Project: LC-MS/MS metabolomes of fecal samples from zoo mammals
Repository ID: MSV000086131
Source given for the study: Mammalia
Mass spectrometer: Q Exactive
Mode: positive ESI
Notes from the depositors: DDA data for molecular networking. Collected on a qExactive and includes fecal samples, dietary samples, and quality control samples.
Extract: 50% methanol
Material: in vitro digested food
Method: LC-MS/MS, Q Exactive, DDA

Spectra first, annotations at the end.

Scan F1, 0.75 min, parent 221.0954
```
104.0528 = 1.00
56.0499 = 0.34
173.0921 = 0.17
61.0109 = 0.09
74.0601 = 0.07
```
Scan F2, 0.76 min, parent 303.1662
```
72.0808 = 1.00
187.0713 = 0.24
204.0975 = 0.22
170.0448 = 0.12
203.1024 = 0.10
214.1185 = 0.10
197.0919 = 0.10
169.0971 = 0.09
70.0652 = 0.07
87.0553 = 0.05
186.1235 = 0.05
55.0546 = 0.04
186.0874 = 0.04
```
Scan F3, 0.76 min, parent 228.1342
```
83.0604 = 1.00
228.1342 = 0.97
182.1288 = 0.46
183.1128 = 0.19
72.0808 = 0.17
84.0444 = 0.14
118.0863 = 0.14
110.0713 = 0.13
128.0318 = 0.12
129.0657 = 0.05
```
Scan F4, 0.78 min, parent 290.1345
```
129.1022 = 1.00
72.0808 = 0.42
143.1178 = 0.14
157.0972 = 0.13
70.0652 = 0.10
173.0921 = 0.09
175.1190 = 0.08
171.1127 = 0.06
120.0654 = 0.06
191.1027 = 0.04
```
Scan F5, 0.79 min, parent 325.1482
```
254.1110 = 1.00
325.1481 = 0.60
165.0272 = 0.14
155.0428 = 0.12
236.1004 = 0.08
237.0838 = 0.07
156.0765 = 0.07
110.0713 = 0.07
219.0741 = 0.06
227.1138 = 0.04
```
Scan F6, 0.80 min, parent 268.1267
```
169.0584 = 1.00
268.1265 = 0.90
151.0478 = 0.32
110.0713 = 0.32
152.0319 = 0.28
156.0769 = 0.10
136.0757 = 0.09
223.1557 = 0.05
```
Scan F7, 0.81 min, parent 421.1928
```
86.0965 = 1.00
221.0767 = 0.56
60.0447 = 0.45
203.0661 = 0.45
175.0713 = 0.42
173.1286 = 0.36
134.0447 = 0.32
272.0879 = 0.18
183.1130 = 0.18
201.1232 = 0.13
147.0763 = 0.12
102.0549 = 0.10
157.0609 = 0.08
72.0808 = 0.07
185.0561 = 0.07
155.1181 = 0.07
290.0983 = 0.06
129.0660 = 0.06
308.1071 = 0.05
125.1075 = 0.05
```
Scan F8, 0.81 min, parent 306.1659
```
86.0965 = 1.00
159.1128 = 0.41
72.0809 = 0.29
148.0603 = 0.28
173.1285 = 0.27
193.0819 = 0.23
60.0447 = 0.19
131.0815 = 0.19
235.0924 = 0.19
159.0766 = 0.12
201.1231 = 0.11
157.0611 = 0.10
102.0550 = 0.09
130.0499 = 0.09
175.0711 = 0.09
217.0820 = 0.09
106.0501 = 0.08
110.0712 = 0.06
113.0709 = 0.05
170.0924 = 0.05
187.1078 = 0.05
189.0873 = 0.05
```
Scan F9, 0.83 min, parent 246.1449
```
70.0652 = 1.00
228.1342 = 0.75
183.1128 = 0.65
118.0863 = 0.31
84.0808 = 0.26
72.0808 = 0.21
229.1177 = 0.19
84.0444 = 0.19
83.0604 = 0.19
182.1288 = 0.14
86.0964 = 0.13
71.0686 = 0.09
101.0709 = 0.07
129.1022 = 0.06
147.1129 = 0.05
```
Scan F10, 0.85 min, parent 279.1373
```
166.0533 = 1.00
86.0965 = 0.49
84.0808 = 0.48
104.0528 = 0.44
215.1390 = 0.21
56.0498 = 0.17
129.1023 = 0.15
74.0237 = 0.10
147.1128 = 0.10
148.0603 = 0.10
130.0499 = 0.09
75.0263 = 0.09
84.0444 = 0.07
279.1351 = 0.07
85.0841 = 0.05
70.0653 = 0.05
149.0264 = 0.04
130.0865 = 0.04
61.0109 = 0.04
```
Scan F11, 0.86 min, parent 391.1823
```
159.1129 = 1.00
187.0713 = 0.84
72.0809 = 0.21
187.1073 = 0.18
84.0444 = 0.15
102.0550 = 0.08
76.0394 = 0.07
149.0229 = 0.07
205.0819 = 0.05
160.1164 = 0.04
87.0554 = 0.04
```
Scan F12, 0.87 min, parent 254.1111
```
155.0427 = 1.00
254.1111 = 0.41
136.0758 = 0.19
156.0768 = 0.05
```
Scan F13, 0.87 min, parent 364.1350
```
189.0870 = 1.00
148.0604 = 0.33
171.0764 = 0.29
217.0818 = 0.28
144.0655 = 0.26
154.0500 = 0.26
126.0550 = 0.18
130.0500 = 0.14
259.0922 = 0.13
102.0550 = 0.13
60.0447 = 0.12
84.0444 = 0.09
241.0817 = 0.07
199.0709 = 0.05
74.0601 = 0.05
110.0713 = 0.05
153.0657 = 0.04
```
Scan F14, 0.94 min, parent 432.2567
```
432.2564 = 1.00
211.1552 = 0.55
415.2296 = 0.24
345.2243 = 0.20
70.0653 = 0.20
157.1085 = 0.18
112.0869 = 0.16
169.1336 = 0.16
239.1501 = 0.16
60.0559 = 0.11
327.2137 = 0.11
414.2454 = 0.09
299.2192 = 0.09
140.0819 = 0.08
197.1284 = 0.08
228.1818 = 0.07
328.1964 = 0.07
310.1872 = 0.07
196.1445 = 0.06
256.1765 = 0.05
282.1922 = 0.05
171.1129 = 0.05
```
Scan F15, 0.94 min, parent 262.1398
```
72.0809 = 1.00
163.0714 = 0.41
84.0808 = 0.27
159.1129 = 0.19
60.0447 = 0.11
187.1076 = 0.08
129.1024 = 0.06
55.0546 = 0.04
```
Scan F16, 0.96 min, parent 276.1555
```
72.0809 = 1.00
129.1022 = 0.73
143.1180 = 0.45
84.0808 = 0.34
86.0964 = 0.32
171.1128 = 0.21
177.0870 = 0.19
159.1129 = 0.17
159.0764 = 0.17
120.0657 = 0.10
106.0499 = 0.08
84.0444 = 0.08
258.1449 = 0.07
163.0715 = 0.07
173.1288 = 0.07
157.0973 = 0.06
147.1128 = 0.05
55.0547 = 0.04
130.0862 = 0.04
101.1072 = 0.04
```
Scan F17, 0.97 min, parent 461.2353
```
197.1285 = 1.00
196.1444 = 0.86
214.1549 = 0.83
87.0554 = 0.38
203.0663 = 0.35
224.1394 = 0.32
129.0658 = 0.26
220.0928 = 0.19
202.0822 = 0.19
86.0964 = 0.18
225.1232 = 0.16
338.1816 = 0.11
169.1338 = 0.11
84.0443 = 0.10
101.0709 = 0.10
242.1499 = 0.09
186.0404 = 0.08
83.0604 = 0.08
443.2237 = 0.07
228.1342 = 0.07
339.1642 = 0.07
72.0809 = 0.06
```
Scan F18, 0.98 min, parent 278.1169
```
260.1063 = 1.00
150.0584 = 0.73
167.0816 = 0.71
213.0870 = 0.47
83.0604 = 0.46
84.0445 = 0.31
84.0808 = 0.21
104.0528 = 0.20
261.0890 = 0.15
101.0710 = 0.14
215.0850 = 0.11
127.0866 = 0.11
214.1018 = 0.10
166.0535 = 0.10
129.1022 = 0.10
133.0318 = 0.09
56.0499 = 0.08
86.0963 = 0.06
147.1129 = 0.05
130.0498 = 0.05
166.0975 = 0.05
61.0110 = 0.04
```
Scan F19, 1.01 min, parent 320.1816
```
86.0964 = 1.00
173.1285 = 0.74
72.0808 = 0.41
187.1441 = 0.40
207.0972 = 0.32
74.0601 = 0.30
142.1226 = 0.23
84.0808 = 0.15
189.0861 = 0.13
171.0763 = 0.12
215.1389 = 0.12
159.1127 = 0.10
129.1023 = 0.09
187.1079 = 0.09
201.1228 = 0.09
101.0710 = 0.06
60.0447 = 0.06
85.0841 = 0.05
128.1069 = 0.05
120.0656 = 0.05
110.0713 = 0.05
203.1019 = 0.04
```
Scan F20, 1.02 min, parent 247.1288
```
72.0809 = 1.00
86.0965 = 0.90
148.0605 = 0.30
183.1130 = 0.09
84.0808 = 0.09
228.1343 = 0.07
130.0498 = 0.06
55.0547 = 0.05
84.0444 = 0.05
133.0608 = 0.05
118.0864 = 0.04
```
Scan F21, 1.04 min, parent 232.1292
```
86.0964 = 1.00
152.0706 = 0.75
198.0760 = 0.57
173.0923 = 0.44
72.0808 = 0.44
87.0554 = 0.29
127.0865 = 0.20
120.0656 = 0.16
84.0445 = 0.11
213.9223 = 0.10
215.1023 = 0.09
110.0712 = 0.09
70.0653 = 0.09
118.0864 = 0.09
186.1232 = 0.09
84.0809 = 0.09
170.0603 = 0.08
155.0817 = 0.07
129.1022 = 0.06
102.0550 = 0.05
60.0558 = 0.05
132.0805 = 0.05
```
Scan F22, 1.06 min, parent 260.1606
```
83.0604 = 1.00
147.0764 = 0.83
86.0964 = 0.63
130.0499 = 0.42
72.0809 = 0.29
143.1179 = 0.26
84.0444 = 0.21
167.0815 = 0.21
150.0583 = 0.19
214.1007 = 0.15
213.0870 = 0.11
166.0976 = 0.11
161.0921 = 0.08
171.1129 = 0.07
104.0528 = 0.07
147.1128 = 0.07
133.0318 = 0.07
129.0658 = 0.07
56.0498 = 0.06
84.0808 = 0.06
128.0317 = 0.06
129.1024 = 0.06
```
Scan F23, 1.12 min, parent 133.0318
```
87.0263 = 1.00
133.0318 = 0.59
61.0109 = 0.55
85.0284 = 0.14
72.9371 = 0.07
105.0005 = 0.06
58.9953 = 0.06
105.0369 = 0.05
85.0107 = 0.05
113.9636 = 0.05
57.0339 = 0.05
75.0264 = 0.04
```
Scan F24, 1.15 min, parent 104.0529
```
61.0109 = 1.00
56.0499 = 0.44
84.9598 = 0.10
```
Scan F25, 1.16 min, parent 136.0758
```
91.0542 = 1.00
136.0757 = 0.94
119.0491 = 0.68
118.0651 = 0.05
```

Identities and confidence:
F1 (221.0954): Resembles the [M+H]+ spectrum of Met-Leu (CSCCC(N)C(=O)NC(CC(C)C)C(=O)O, m/z 263.1424); the precursor differs by -C3H6. Likely C8H16N2O3S, observed as [M+H]+.
Peak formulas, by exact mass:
- m/z 173.0921 C7H13N2O3+ loss of CH4S
- m/z 104.0528 C4H10NS+ loss of C4H7NO3
- m/z 74.0601 C3H8NO+ loss of C5H9NO2S
- m/z 61.0109 C2H5S+ loss of C6H12N2O3
- m/z 56.0499 C3H6N+ loss of C5H11NO3S
F2 (303.1662): Ion C12H23N4O5+, likely [M+H]+ of C12H22N4O5; structure open.
Ranked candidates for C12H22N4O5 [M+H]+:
- Val-Asn-Ala, CC(NC(=O)C(CC(N)=O)NC(=O)C(N)C(C)C)C(=O)O (0.55)
- not listed (0.45)
Peak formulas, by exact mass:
- m/z 214.1185 C9H16N3O3+ loss of C3H7NO2
- m/z 204.0975 C7H14N3O4+ loss of C5H9NO
- m/z 203.1024 C8H15N2O4+ loss of C4H8N2O
- m/z 197.0919 C9H13N2O3+ loss of C3H10N2O2
- m/z 187.0713 C7H11N2O4+ loss of C5H12N2O
- m/z 186.1235 C8H16N3O2+ loss of C4H7NO3
- m/z 186.0874 C7H12N3O3+ loss of C5H11NO2
- m/z 170.0448 C7H8NO4+ loss of C5H15N3O
- m/z 169.0971 C8H13N2O2+ loss of C4H10N2O3
- m/z 87.0553 C3H7N2O+
- m/z 72.0808 C4H10N+
- m/z 70.0652 C4H8N+
- m/z 55.0546 C4H7+
F3 (228.1342): The ion is C10H18N3O3+.
Peak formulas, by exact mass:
- m/z 228.1342 C10H18N3O3+ (precursor)
- m/z 183.1128 C9H15N2O2+ loss of CH3NO
- m/z 182.1288 C9H16N3O+ loss of CH2O2
- m/z 129.0657 C5H9N2O2+ loss of C5H9NO
- m/z 118.0863 C5H12NO2+ loss of C5H6N2O
- m/z 110.0713 C5H8N3+ loss of C5H10O3
- m/z 84.0444 C4H6NO+ loss of C6H12N2O2
- m/z 83.0604 C4H7N2+ loss of C6H11NO3
- m/z 72.0808 C4H10N+ loss of C6H8N2O3
F4 (290.1345): Ion C11H20N3O6+, likely [M+H]+ of C11H19N3O6; structure open.
Ranked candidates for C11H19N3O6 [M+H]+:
- Gly-Val-Asp, CC(C)C(NC(=O)CN)C(=O)NC(CC(=O)O)C(=O)O (0.37)
- not listed (0.63)
Peak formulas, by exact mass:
- m/z 191.1027 C7H15N2O4+ loss of C4H5NO2
- m/z 173.0921 C7H13N2O3+ loss of C4H7NO3
- m/z 171.1127 C8H15N2O2+ loss of C3H5NO4
- m/z 157.0972 C7H13N2O2+ loss of C4H7NO4
- m/z 143.1178 C7H15N2O+ loss of C4H5NO5
- m/z 129.1022 C6H13N2O+ loss of C5H7NO5
- m/z 120.0654 C4H10NO3+ loss of C7H10N2O3
- m/z 72.0808 C4H10N+
- m/z 70.0652 C4H8N+
F5 (325.1482): Ion C12H22N4NaO5+, likely [M+Na]+ of C12H22N4O5; structure open.
Ranked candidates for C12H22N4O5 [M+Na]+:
- Val-Asn-Ala, CC(NC(=O)C(CC(N)=O)NC(=O)C(N)C(C)C)C(=O)O (0.49)
- not listed (0.51)
Peak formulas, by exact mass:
- m/z 325.1481 C12H22N4NaO5+ (precursor)
- m/z 254.1110 C9H17N3NaO4+ loss of C3H5NO
- m/z 237.0838 C9H14N2NaO4+ loss of C3H8N2O
- m/z 236.1004 C9H15N3NaO3+ loss of C3H7NO2
- m/z 227.1138 C9H15N4O3+ loss of C3H7NaO2
- m/z 219.0741 C9H12N2NaO3+ loss of C3H10N2O2
- m/z 165.0272 C5H6N2NaO3+ loss of C7H16N2O2
- m/z 156.0765 C6H10N3O2+ loss of C6H12NNaO3
- m/z 155.0428 C4H8N2NaO3+ loss of C8H14N2O2
- m/z 110.0713 C5H8N3+
F6 (268.1267): Ion C10H19N3NaO4+, likely [M+Na]+ of C10H19N3O4; structure open.
Ranked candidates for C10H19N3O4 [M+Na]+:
- H-Val-Gln-OH, CC(C)C(N)C(=O)NC(CCC(N)=O)C(=O)O (0.23)
- Glutaminyl-Valine, CC(C)C(NC(=O)C(N)CCC(N)=O)C(=O)O (0.06)
- not listed (0.71)
Peak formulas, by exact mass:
- m/z 268.1265 C10H19N3NaO4+ (precursor)
- m/z 169.0584 C5H10N2NaO3+ loss of C5H9NO
- m/z 156.0769 C6H10N3O2+ loss of C4H9NaO2
- m/z 152.0319 C5H7NNaO3+ loss of C5H12N2O
- m/z 151.0478 C5H8N2NaO2+ loss of C5H11NO2
- m/z 136.0757 C8H10NO+ loss of C2H9N2NaO3
- m/z 110.0713 C5H8N3+ loss of C5H11NaO4
F7 (421.1928): Ion C16H29N4O9+, likely [M+H]+ of C16H28N4O9; structure open.
Ranked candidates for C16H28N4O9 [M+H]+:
- CC(C)CC(N)C(=O)NC(CO)C(=O)NC(CO)C(=O)NC(CC(=O)O)C(=O)O (in silico) (0.14)
- CCC(C)C(N)C(=O)NC(CO)C(=O)NC(CO)C(=O)NC(CC(=O)O)C(=O)O (in silico) (0.06)
- not listed (0.80)
Peak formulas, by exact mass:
- m/z 290.0983 C10H16N3O7+ loss of C6H13NO2
- m/z 272.0879 C10H14N3O6+ loss of C6H15NO3
- m/z 221.0767 C7H13N2O6+
- m/z 203.0661 C7H11N2O5+
- m/z 201.1232 C9H17N2O3+
- m/z 185.0561 C7H9N2O4+
- m/z 183.1130 C9H15N2O2+
- m/z 175.0713 C6H11N2O4+
- m/z 173.1286 C8H17N2O2+
- m/z 157.0609 C6H9N2O3+
- m/z 155.1181 C8H15N2O+
- m/z 147.0763 C5H11N2O3+
- m/z 134.0447 C4H8NO4+
- m/z 129.0660 C5H9N2O2+
- m/z 125.1075 C7H13N2+
- m/z 102.0549 C4H8NO2+
- m/z 86.0965 C5H12N+
- m/z 72.0808 C4H10N+
- m/z 60.0447 C2H6NO+
F8 (306.1659): Ion C12H24N3O6+, likely [M+H]+ of C12H23N3O6; structure open. Likely class: Polypeptides.
Ranked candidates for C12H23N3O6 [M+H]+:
- Leu-Ser-Ser, CC(C)CC(N)C(=O)NC(CO)C(=O)NC(CO)C(=O)O (0.39)
- Ile-Ser-Ser, CCC(C)C(N)C(=O)NC(CO)C(=O)NC(CO)C(=O)O (0.08)
- not listed (0.53)
Peak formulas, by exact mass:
- m/z 235.0924 C8H15N2O6+ loss of C4H9N
- m/z 217.0820 C8H13N2O5+ loss of C4H11NO
- m/z 201.1231 C9H17N2O3+ loss of C3H7NO3
- m/z 193.0819 C6H13N2O5+ loss of C6H11NO
- m/z 189.0873 C7H13N2O4+ loss of C5H11NO2
- m/z 187.1078 C8H15N2O3+ loss of C4H9NO3
- m/z 175.0711 C6H11N2O4+ loss of C6H13NO2
- m/z 173.1285 C8H17N2O2+ loss of C4H7NO4
- m/z 170.0924 C7H12N3O2+ loss of C5H12O4
- m/z 159.1128 C7H15N2O2+ loss of C5H9NO4
- m/z 159.0766 C6H11N2O3+ loss of C6H13NO3
- m/z 157.0611 C6H9N2O3+ loss of C6H15NO3
- m/z 148.0603 C5H10NO4+ loss of C7H14N2O2
- m/z 131.0815 C5H11N2O2+ loss of C7H13NO4
- m/z 130.0499 C5H8NO3+ loss of C7H16N2O3
- m/z 113.0709 C5H9N2O+ loss of C7H15NO5
- m/z 110.0712 C5H8N3+ loss of C7H16O6
- m/z 106.0501 C3H8NO3+
- m/z 102.0550 C4H8NO2+
- m/z 86.0965 C5H12N+
- m/z 72.0809 C4H10N+
- m/z 60.0447 C2H6NO+
F9 (246.1449): Ion C10H20N3O4+, likely [M+H]+ of C10H19N3O4; structure open.
Peak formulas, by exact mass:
- m/z 229.1177 C10H17N2O4+ loss of NH3
- m/z 228.1342 C10H18N3O3+ loss of H2O
- m/z 183.1128 C9H15N2O2+ loss of CH5NO2
- m/z 182.1288 C9H16N3O+ loss of CH2O2 + H2O
- m/z 147.1129 C6H15N2O2+ loss of C4H5NO2
- m/z 129.1022 C6H13N2O+ loss of C4H7NO3
- m/z 118.0863 C5H12NO2+ loss of C5H8N2O2
- m/z 101.0709 C4H9N2O+ loss of C6H11NO3
- m/z 86.0964 C5H12N+ loss of C5H8N2O4
- m/z 84.0808 C5H10N+ loss of C5H10N2O4
- m/z 84.0444 C4H6NO+ loss of C6H14N2O3
- m/z 83.0604 C4H7N2+ loss of C6H13NO4
- m/z 72.0808 C4H10N+ loss of C6H10N2O4
- m/z 70.0652 C4H8N+ loss of C6H12N2O4
F10 (279.1373): Ion C11H23N2O4S+, likely [M+H]+ of C11H22N2O4S; structure open. Likely class: Carboxylic acids and derivatives.
Ranked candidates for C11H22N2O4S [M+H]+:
- Ile-Met(O), CCC(C)C(N)C(=O)NC(CC[S+](C)[O-])C(=O)O (0.06)
- CC(C)CC(N)C(=O)NC(CCS(C)=O)C(=O)O (0.04)
- not listed (0.90)
Peak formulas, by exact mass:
- m/z 279.1351 C11H23N2O4S+ (precursor)
- m/z 215.1390 C10H19N2O3+ loss of CH4OS
- m/z 166.0533 C5H12NO3S+ loss of C6H11NO
- m/z 149.0264 C5H9O3S+ loss of C6H14N2O
- m/z 148.0603 C5H10NO4+ loss of C6H13NS
- m/z 147.1128 C6H15N2O2+ loss of C5H8O2S
- m/z 130.0865 C6H12NO2+ loss of C5H11NO2S
- m/z 130.0499 C5H8NO3+ loss of C6H15NOS
- m/z 129.1023 C6H13N2O+ loss of C5H10O3S
- m/z 104.0528 C4H10NS+ loss of C7H13NO4
- m/z 86.0965 C5H12N+ loss of C6H11NO4S
- m/z 84.0808 C5H10N+ loss of C6H13NO4S
- m/z 84.0444 C4H6NO+ loss of C7H17NO3S
- m/z 75.0263 C3H7S+
- m/z 74.0237 C2H4NO2+
- m/z 70.0653 C4H8N+
- m/z 61.0109 C2H5S+
- m/z 56.0498 C3H6N+
F11 (391.1823): Ion C15H27N4O8+, likely [M+H]+ of C15H26N4O8; structure open.
Ranked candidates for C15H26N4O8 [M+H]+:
- CC(C)C(NC(=O)C(N)CO)C(=O)NC(CCC(=O)O)C(=O)NCC(=O)O (in silico) (0.18)
- AS-I toxin, CC(C)C(NC(=O)C(N)CO)C(=O)NCC(=O)NC(CCC(=O)O)C(=O)O (0.03)
- not listed (0.79)
Peak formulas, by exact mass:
- m/z 205.0819 C7H13N2O5+ loss of C8H14N2O3
- m/z 187.1073 C8H15N2O3+
- m/z 187.0713 C7H11N2O4+
- m/z 159.1129 C7H15N2O2+
- m/z 149.0229 C8H5O3+
- m/z 102.0550 C4H8NO2+
- m/z 87.0554 C3H7N2O+
- m/z 84.0444 C4H6NO+
- m/z 76.0394 C2H6NO2+
- m/z 72.0809 C4H10N+
F12 (254.1111): Ion C9H17N3NaO4+, likely [M+Na]+ of C9H17N3O4; structure open.
Ranked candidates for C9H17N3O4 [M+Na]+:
- H-Val-Asn-OH, CC(C)C(N)C(=O)NC(CC(N)=O)C(=O)O (0.18)
- not listed (0.82)
Peak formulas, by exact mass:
- m/z 254.1111 C9H17N3NaO4+ (precursor)
- m/z 156.0768 C6H10N3O2+ loss of C3H7NaO2
- m/z 155.0427 C4H8N2NaO3+ loss of C5H9NO
- m/z 136.0758 C8H10NO+ loss of CH7N2NaO3
F13 (364.1350): Ion C13H22N3O9+, likely [M+H]+ of C13H21N3O9; structure open.
Ranked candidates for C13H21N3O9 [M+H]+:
- Asp-Thr-Glu, CC(O)C(NC(=O)C(N)CC(=O)O)C(=O)NC(CCC(=O)O)C(=O)O (0.18)
- Ser-Glu-Glu, NC(CO)C(=O)NC(CCC(=O)O)C(=O)NC(CCC(=O)O)C(=O)O (0.05)
- not listed (0.77)
Peak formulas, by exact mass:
- m/z 259.0922 C10H15N2O6+ loss of C3H7NO3
- m/z 241.0817 C10H13N2O5+ loss of C3H9NO4
- m/z 217.0818 C8H13N2O5+ loss of C5H9NO4
- m/z 199.0709 C8H11N2O4+ loss of C5H11NO5
- m/z 189.0870 C7H13N2O4+ loss of C6H9NO5
- m/z 171.0764 C7H11N2O3+ loss of C6H11NO6
- m/z 154.0500 C7H8NO3+
- m/z 153.0657 C7H9N2O2+
- m/z 148.0604 C5H10NO4+
- m/z 144.0655 C6H10NO3+
- m/z 130.0500 C5H8NO3+
- m/z 126.0550 C6H8NO2+
- m/z 110.0713 C5H8N3+
- m/z 102.0550 C4H8NO2+
- m/z 84.0444 C4H6NO+
- m/z 74.0601 C3H8NO+
- m/z 60.0447 C2H6NO+
F14 (432.2567): Ion C17H34N7O6+, likely [M+H]+ of C17H33N7O6; structure open.
Ranked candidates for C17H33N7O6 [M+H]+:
- CC(NC(=O)C(NC(=O)C(N)CCCNC(=N)N)C(C)C)C(=O)NC(CO)C(=O)O (in silico) (0.12)
- not listed (0.88)
Peak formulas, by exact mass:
- m/z 432.2564 C17H34N7O6+ (precursor)
- m/z 415.2296 C17H31N6O6+ loss of NH3
- m/z 414.2454 C17H32N7O5+ loss of H2O
- m/z 345.2243 C14H29N6O4+ loss of C3H5NO2
- m/z 327.2137 C14H27N6O3+ loss of C3H7NO3
- m/z 310.1872 C14H24N5O3+ loss of C3H10N2O3
- m/z 299.2192 C13H27N6O2+ loss of C4H7NO4
- m/z 282.1922 C13H24N5O2+ loss of C4H10N2O4
- m/z 256.1765 C11H22N5O2+ loss of C6H12N2O4
- m/z 239.1501 C11H19N4O2+ loss of C6H15N3O4
- m/z 228.1818 C10H22N5O+
- m/z 211.1552 C10H19N4O+
- m/z 197.1284 C10H17N2O2+
- m/z 196.1445 C10H18N3O+
- m/z 171.1129 C8H15N2O2+
- m/z 169.1336 C9H17N2O+
- m/z 157.1085 C6H13N4O+
- m/z 140.0819 C6H10N3O+
- m/z 112.0869 C5H10N3+
- m/z 70.0653 C4H8N+
F15 (262.1398): Ion C10H20N3O5+, likely [M+H]+ of C10H19N3O5; structure open.
Ranked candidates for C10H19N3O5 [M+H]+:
- Val-Ser-Gly, CC(C)C(N)C(=O)NC(CO)C(=O)NCC(=O)O (0.30)
- not listed (0.70)
Peak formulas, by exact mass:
- m/z 187.1076 C8H15N2O3+ loss of C2H5NO2
- m/z 163.0714 C5H11N2O4+ loss of C5H9NO
- m/z 159.1129 C7H15N2O2+ loss of C3H5NO3
- m/z 129.1024 C6H13N2O+ loss of C4H7NO4
- m/z 84.0808 C5H10N+ loss of C5H10N2O5
- m/z 72.0809 C4H10N+ loss of C6H10N2O5
- m/z 60.0447 C2H6NO+
- m/z 55.0546 C4H7+
F16 (276.1555): Ion C11H22N3O5+, likely [M+H]+ of C11H21N3O5; structure open.
Peak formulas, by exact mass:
- m/z 258.1449 C11H20N3O4+ loss of H2O
- m/z 177.0870 C6H13N2O4+ loss of C5H9NO
- m/z 173.1288 C8H17N2O2+ loss of C3H5NO3
- m/z 171.1128 C8H15N2O2+ loss of C3H7NO3
- m/z 163.0715 C5H11N2O4+ loss of C6H11NO
- m/z 159.1129 C7H15N2O2+ loss of C4H7NO3
- m/z 159.0764 C6H11N2O3+ loss of C5H11NO2
- m/z 157.0973 C7H13N2O2+ loss of C4H9NO3
- m/z 147.1128 C6H15N2O2+ loss of C5H7NO3
- m/z 143.1180 C7H15N2O+ loss of C4H7NO4
- m/z 130.0862 C6H12NO2+ loss of C5H10N2O3
- m/z 129.1022 C6H13N2O+ loss of C5H9NO4
- m/z 120.0657 C4H10NO3+ loss of C7H12N2O2
- m/z 106.0499 C3H8NO3+ loss of C8H14N2O2
- m/z 101.1072 C5H13N2+ loss of C6H9NO5
- m/z 86.0964 C5H12N+ loss of C6H10N2O5
- m/z 84.0808 C5H10N+ loss of C6H12N2O5
- m/z 84.0444 C4H6NO+ loss of C7H16N2O4
- m/z 72.0809 C4H10N+
- m/z 55.0547 C4H7+
F17 (461.2353): Ion C18H33N6O8+, likely [M+H]+ of C18H32N6O8; structure open.
Peak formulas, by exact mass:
- m/z 443.2237 C18H31N6O7+ loss of H2O
- m/z 242.1499 C11H20N3O3+
- m/z 228.1342 C10H18N3O3+
- m/z 225.1232 C11H17N2O3+
- m/z 224.1394 C11H18N3O2+
- m/z 220.0928 C7H14N3O5+
- m/z 214.1549 C10H20N3O2+
- m/z 203.0663 C7H11N2O5+
- m/z 202.0822 C7H12N3O4+
- m/z 197.1285 C10H17N2O2+
- m/z 196.1444 C10H18N3O+
- m/z 169.1338 C9H17N2O+
- m/z 129.0658 C5H9N2O2+
- m/z 101.0709 C4H9N2O+
- m/z 87.0554 C3H7N2O+
- m/z 86.0964 C5H12N+
- m/z 84.0443 C4H6NO+
- m/z 83.0604 C4H7N2+
- m/z 72.0809 C4H10N+
F18 (278.1169): The ion is C10H20N3O4S+.
Peak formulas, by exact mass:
- m/z 260.1063 C10H18N3O3S+ loss of H2O
- m/z 215.0850 C9H15N2O2S+ loss of CH5NO2
- m/z 214.1018 C9H16N3OS+ loss of CH2O2 + H2O
- m/z 213.0870 C9H13N2O4+ loss of CH7NS
- m/z 167.0816 C8H11N2O2+ loss of C2H9NO2S
- m/z 166.0975 C8H12N3O+ loss of C2H8O3S
- m/z 166.0535 C5H12NO3S+ loss of C5H8N2O
- m/z 150.0584 C5H12NO2S+ loss of C5H8N2O2
- m/z 147.1129 C6H15N2O2+ loss of C4H5NO2S
- m/z 133.0318 C5H9O2S+ loss of C5H11N3O2
- m/z 130.0498 C5H8NO3+ loss of C5H12N2OS
- m/z 129.1022 C6H13N2O+ loss of C4H7NO3S
- m/z 127.0866 C6H11N2O+ loss of C4H9NO3S
- m/z 104.0528 C4H10NS+ loss of C6H10N2O4
- m/z 101.0710 C4H9N2O+ loss of C6H11NO3S
- m/z 86.0963 C5H12N+ loss of C5H8N2O4S
- m/z 84.0808 C5H10N+ loss of C5H10N2O4S
- m/z 84.0445 C4H6NO+ loss of C6H14N2O3S
- m/z 83.0604 C4H7N2+ loss of C6H13NO4S
- m/z 61.0110 C2H5S+
- m/z 56.0499 C3H6N+
F19 (320.1816): Ion C13H26N3O6+, likely [M+H]+ of C13H25N3O6; structure open. Likely class: Polypeptides.
Ranked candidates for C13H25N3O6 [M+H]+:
- Leu-Thr-Ser, CC(C)CC(N)C(=O)NC(C(=O)NC(CO)C(=O)O)C(C)O (0.13)
- not listed (0.87)
Peak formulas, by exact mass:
- m/z 215.1389 C10H19N2O3+ loss of C3H7NO3
- m/z 207.0972 C7H15N2O5+ loss of C6H11NO
- m/z 203.1019 C8H15N2O4+ loss of C5H11NO2
- m/z 201.1228 C9H17N2O3+ loss of C4H9NO3
- m/z 189.0861 C7H13N2O4+ loss of C6H13NO2
- m/z 187.1441 C9H19N2O2+ loss of C4H7NO4
- m/z 187.1079 C8H15N2O3+ loss of C5H11NO3
- m/z 173.1285 C8H17N2O2+ loss of C5H9NO4
- m/z 171.0763 C7H11N2O3+ loss of C6H15NO3
- m/z 159.1127 C7H15N2O2+ loss of C6H11NO4
- m/z 142.1226 C8H16NO+ loss of C5H10N2O5
- m/z 129.1023 C6H13N2O+ loss of C7H13NO5
- m/z 128.1069 C7H14NO+ loss of C6H12N2O5
- m/z 120.0656 C4H10NO3+
- m/z 110.0713 C5H8N3+
- m/z 101.0710 C4H9N2O+
- m/z 86.0964 C5H12N+
- m/z 84.0808 C5H10N+
- m/z 74.0601 C3H8NO+
- m/z 72.0808 C4H10N+
- m/z 60.0447 C2H6NO+
F20 (247.1288): C10H18N2O5, [M+H]+: Val-Glu or an isomer (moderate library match). CC(C)C(N)C(=O)NC(CCC(=O)O)C(=O)O.
Peak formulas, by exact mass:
- m/z 148.0605 C5H10NO4+ loss of C5H9NO
- m/z 130.0498 C5H8NO3+ loss of C5H11NO2
- m/z 84.0444 C4H6NO+ loss of C6H13NO4
- m/z 72.0809 C4H10N+ loss of C6H9NO5
- m/z 55.0547 C4H7+ loss of C6H12N2O5
F21 (232.1292): Ion C9H18N3O4+, likely [M+H]+ of C9H17N3O4; structure open.
Ranked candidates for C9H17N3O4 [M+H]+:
- Asn-Val, CC(C)C(NC(=O)C(N)CC(N)=O)C(=O)O (0.32)
- not listed (0.68)
Peak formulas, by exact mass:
- m/z 215.1023 C9H15N2O4+ loss of NH3
- m/z 186.1232 C8H16N3O2+ loss of CH2O2
- m/z 173.0923 C7H13N2O3+ loss of C2H5NO
- m/z 155.0817 C7H11N2O2+ loss of C2H7NO2
- m/z 152.0706 C8H10NO2+ loss of CH8N2O2
- m/z 129.1022 C6H13N2O+ loss of C3H5NO3
- m/z 127.0865 C6H11N2O+ loss of C3H7NO3
- m/z 120.0656 C4H10NO3+ loss of C5H8N2O
- m/z 118.0864 C5H12NO2+ loss of C4H6N2O2
- m/z 110.0712 C5H8N3+ loss of C4H10O4
- m/z 102.0550 C4H8NO2+ loss of C5H10N2O2
- m/z 87.0554 C3H7N2O+ loss of C6H11NO3
- m/z 86.0964 C5H12N+ loss of C4H6N2O4
- m/z 84.0809 C5H10N+ loss of C4H8N2O4
- m/z 84.0445 C4H6NO+ loss of C5H12N2O3
- m/z 72.0808 C4H10N+ loss of C5H8N2O4
- m/z 70.0653 C4H8N+ loss of C5H10N2O4
F22 (260.1606): Ion C11H22N3O4+, likely [M+H]+ of C11H21N3O4; structure open.
Peak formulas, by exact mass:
- m/z 171.1129 C8H15N2O2+ loss of C3H7NO2
- m/z 167.0815 C8H11N2O2+ loss of C3H11NO2
- m/z 166.0976 C8H12N3O+ loss of C3H10O3
- m/z 161.0921 C6H13N2O3+ loss of C5H9NO
- m/z 147.1128 C6H15N2O2+ loss of C5H7NO2
- m/z 147.0764 C5H11N2O3+ loss of C6H11NO
- m/z 143.1179 C7H15N2O+ loss of C4H7NO3
- m/z 130.0499 C5H8NO3+ loss of C6H14N2O
- m/z 129.1024 C6H13N2O+ loss of C5H9NO3
- m/z 129.0658 C5H9N2O2+ loss of C6H13NO2
- m/z 86.0964 C5H12N+ loss of C6H10N2O4
- m/z 84.0808 C5H10N+ loss of C6H12N2O4
- m/z 84.0444 C4H6NO+ loss of C7H16N2O3
- m/z 83.0604 C4H7N2+ loss of C7H15NO4
- m/z 72.0809 C4H10N+ loss of C7H12N2O4
- m/z 56.0498 C3H6N+
F23 (133.0318): The ion is C5H9O2S+. May be an in-source fragment.
Peak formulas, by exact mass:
- m/z 133.0318 C5H9O2S+ (precursor)
- m/z 105.0369 C4H9OS+ loss of CO
- m/z 105.0005 C3H5O2S+ loss of C2H4
- m/z 87.0263 C4H7S+ loss of CH2O2
- m/z 85.0284 C4H5O2+ loss of CH4S
- m/z 85.0107 C4H5S+ loss of CH4O2
- m/z 75.0264 C3H7S+ loss of C2H2O2
- m/z 61.0109 C2H5S+ loss of C3H4O2
- m/z 58.9953 C2H3S+ loss of C3H6O2
- m/z 57.0339 C3H5O+ loss of C2H4OS
F24 (104.0529): The ion is C4H10NS+. May be an in-source fragment.
Peak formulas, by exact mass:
- m/z 61.0109 C2H5S+ loss of C2H5N
- m/z 56.0499 C3H6N+ loss of CH4S
F25 (136.0758): The ion is C8H10NO+. May be an in-source fragment.
Peak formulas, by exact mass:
- m/z 136.0757 C8H10NO+ (precursor)
- m/z 119.0491 C8H7O+ loss of NH3
- m/z 118.0651 C8H8N+ loss of H2O
- m/z 91.0542 C7H7+ loss of CH3NO
